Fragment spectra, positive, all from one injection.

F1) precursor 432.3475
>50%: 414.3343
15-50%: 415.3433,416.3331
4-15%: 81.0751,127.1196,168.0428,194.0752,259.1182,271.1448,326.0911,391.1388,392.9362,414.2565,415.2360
The ion is C27H46NO3+. (p = 0.95). RT 231 s.
Peak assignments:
m/z 414.3343 C27H44NO2+ loss of H2O
m/z 415.3433 C27H45NO2+•

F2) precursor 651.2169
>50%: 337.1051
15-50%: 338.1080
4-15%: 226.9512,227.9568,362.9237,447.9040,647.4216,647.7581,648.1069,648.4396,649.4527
The ion is C36H36NaO10+. (p = 0.95). RT 637 s.

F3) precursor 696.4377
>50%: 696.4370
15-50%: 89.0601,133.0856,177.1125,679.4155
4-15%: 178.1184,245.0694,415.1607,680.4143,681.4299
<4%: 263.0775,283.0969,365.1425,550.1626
Best structure, with high confidence: HO-PEG15-OH, OCCOCCOCCOCCOCCOCCOCCOCCOCCOCCOCCOCCOCCOCCOCCO (C30H62O16, [M+NH4]+). Class: Organooxygen compounds. (p = 0.95). RT 177 s.
Possible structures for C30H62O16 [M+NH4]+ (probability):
95% HO-PEG15-OH, OCCOCCOCCOCCOCCOCCOCCOCCOCCOCCOCCOCCOCCOCCOCCO
5% none of these
Peak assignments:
m/z 89.0601 C4H9O2+ from *CCOCCO
m/z 133.0856 C6H13O3+ from *CCOCCOCCO
m/z 177.1125 C8H17O4+ from *CCOCCOCCOCCO
m/z 263.0775 C13H13NO5+•
m/z 283.0969 C17H15O4+
m/z 365.1425 C15H25O10+
m/z 696.4370 C30H66NO16+ precursor

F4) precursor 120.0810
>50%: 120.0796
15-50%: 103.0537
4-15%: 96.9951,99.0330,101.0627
The ion is C8H10N+. (p = 1.00). RT 32 s.
Peak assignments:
m/z 103.0537 C8H7+ loss of NH3
m/z 120.0796 C8H10N+ precursor

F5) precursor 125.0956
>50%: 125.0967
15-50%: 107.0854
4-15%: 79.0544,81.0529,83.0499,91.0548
Ion C8H13O+, likely [M+H]+ of C8H12O; structure open. (p = 0.90). RT 142 s.
Peak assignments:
m/z 79.0544 C6H7+ loss of C2H6O
m/z 83.0499 C5H7O+ loss of C3H6
m/z 91.0548 C7H7+ loss of CH6O
m/z 107.0854 C8H11+ loss of H2O
m/z 125.0967 C8H13O+ precursor

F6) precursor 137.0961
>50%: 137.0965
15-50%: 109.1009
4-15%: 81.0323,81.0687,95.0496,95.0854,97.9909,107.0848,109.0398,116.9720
The ion is C9H13O+. (p = 1.00). RT 249 s.
Peak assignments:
m/z 95.0496 C6H7O+ loss of C3H6
m/z 95.0854 C7H11+ loss of C2H2O
m/z 107.0848 C8H11+ loss of CH2O
m/z 109.1009 C8H13+ loss of CO
m/z 137.0965 C9H13O+ precursor

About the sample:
Organism: Homo sapiens
Instrument: maXis
Study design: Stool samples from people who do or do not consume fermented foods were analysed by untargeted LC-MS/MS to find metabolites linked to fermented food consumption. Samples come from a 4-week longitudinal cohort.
Material: feces
Data set: Danone fermentation study
